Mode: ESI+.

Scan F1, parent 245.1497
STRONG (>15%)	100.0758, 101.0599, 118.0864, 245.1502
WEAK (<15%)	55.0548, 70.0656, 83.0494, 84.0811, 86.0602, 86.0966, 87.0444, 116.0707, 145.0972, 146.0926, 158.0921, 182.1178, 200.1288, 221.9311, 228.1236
The ion is C11H21N2O4+. Class: Carboxylic acids and derivatives. Retention 0.4 min.

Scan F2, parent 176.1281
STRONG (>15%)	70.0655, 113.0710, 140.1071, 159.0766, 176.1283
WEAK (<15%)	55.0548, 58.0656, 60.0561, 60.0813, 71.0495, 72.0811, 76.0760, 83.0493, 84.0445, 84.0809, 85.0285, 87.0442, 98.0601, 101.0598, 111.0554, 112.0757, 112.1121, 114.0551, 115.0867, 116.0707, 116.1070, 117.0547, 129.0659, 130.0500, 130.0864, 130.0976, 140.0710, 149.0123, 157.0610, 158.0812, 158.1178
Ion C8H18NO3+, likely [M+H]+ of C8H17NO3; structure open. Retention 0.3 min.
Chance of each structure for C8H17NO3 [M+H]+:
  5-(2-hydroxypropylamino)pentanoic acid, CC(O)CNCCCCC(=O)O 0.24
  5-(3-hydroxypropylamino)pentanoic acid, O=C(O)CCCCNCCCO 0.04
  not listed 0.72

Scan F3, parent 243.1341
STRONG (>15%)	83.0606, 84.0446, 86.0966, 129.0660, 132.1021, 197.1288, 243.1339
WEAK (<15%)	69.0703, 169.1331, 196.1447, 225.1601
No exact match. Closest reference: Pyroglutamylvaline, CC(C)C(NC(=O)C1CCC(=O)N1)C(=O)O ([M+H]+ 229.1183), shifted by +14.0157 (+CH2). Likely C11H18N2O4, observed as [M+H]+. Reads as one more CH2 (methylated form or homolog). The scaffold is a hypothesis. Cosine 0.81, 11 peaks. Retention 0.5 min.

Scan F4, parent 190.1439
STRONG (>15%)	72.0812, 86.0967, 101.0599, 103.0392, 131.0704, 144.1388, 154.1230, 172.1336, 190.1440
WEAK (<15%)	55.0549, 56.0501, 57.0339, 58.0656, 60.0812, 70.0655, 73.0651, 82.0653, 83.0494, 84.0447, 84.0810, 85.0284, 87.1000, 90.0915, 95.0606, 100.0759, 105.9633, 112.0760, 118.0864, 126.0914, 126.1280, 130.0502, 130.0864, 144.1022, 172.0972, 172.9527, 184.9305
Ion C9H20NO3+, likely [M+H]+ of C9H19NO3; structure open. Retention 0.4 min.

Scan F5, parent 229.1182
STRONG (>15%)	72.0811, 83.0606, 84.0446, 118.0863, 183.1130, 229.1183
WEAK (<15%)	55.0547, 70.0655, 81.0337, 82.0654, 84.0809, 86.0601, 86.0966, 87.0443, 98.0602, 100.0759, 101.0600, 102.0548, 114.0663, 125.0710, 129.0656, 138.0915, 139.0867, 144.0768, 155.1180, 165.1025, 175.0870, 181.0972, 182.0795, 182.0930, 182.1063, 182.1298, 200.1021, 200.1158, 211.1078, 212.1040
The ion is C10H17N2O4+. Class: Carboxylic acids and derivatives. Retention 0.3 min.
Chance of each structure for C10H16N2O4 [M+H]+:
  Pyroglutamylvaline, CC(C)C(NC(=O)C1CCC(=O)N1)C(=O)O 0.18
  3-(3,6-dioxo-5-propan-2-ylpiperazin-2-yl)propanoic acid, CC(C)C1NC(=O)C(CCC(=O)O)NC1=O 0.03
  not listed 0.79

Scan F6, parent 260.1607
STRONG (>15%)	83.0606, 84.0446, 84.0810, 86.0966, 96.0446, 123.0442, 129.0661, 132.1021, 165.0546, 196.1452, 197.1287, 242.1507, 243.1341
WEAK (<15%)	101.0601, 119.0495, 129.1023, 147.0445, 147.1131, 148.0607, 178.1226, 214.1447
Ion C11H22N3O4+, likely [M+H]+ of C11H21N3O4; structure open. Class: Carboxylic acids and derivatives. Retention 0.5 min.
Chance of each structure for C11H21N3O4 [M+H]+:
  Gln-Ile, CCC(C)C(NC(=O)C(N)CCC(N)=O)C(=O)O 0.10
  Gln-Leu, CC(C)CC(NC(=O)C(N)CCC(N)=O)C(=O)O 0.06
  not listed 0.84

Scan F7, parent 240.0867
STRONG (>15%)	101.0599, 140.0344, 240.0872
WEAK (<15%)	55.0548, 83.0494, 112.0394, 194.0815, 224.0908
Ion C11H14NO5+, likely [M+H]+ of C11H13NO5; structure open. Class: Pyridines and derivatives. Retention 0.4 min.

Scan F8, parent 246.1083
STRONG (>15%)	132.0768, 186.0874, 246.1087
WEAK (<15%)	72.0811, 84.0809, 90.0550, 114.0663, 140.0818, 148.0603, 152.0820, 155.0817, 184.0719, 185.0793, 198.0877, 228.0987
The ion is C9H16N3O5+. Retention 0.3 min.

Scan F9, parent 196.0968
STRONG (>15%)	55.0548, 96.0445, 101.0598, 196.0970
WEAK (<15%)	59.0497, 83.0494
The ion is C10H14NO3+. Retention 0.4 min.
Chance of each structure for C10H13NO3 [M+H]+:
  5-(4-oxo-1-pyridinyl)pentanoic acid, O=C(O)CCCCn1ccc(=O)cc1 0.14
  O=C([O-])CCCC[n+]1cccc(O)c1 (in silico) 0.03
  not listed 0.83

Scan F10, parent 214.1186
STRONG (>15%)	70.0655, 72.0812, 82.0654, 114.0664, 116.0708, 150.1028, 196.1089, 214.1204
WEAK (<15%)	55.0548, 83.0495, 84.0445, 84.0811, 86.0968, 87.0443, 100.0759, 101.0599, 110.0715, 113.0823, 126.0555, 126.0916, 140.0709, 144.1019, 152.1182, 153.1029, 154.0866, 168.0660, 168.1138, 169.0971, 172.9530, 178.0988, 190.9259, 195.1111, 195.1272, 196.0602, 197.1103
Unknown. Retention 0.4 min.

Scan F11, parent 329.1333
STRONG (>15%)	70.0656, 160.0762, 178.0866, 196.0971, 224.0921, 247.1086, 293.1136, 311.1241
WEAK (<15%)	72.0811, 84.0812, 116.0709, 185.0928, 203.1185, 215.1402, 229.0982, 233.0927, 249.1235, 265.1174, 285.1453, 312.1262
Ion C14H21N2O7+, likely [M+H]+ of C14H20N2O7; structure open. Retention 0.5 min.

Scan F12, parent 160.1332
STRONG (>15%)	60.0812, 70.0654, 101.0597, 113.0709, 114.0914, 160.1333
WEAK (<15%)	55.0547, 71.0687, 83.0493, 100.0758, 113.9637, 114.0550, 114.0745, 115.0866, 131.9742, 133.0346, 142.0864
The ion is C8H18NO2+. Retention 0.3 min.

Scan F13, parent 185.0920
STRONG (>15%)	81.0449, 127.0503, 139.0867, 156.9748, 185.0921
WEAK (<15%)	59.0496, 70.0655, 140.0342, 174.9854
The ion is C8H13N2O3+. Retention 0.3 min.

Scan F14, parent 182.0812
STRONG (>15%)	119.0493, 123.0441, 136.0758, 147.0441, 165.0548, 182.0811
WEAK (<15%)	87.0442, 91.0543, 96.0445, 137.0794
Level 2: Tyrosine | C9H11NO3 | [M+H]+ | NC(Cc1ccc(O)cc1)C(=O)O. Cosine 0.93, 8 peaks. Retention 0.3 min.

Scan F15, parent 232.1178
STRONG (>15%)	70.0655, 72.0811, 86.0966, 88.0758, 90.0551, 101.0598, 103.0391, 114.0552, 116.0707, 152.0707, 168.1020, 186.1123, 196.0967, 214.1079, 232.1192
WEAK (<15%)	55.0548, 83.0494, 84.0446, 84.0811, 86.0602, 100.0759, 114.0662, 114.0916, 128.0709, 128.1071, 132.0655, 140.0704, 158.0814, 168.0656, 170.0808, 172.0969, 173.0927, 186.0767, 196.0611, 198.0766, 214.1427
Ion C10H18NO5+, likely [M+H]+ of C10H17NO5; structure open. Class: Carboxylic acids and derivatives. Retention 0.3 min.
Chance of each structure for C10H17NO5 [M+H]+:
  CC(C)C(NC(=O)CCCC(=O)O)C(=O)O 0.07
  CC(C)C(C(=O)O)N1CC(O)CC1C(=O)O 0.06
  aminoadipic-acid-C4:0, CCCC(=O)NC(CCCC(=O)O)C(=O)O 0.03
  not listed 0.84

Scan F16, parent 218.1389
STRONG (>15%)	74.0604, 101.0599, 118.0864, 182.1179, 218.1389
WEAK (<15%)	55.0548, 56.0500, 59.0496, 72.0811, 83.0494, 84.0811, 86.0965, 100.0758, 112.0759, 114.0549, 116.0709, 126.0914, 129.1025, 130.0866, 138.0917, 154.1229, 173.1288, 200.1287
The ion is C10H20NO4+. Retention 0.4 min.

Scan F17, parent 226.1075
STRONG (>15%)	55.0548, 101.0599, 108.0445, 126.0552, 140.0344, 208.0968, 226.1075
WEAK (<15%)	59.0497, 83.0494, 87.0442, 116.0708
Ion C11H16NO4+, likely [M+H]+ of C11H15NO4; structure open. Retention 0.4 min.

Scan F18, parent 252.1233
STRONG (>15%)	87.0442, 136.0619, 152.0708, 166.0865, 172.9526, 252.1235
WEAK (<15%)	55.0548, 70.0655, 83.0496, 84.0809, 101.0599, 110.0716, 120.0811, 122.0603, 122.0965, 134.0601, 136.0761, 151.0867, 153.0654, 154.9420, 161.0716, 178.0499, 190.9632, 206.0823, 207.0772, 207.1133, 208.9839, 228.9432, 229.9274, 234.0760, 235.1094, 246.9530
The ion is C13H18NO4+. Retention 0.4 min.

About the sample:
Organism: Homo sapiens
MS platform: Q Exactive
Material: feces
Method: C18 RP-UHPLC Q Exactive positive
Project: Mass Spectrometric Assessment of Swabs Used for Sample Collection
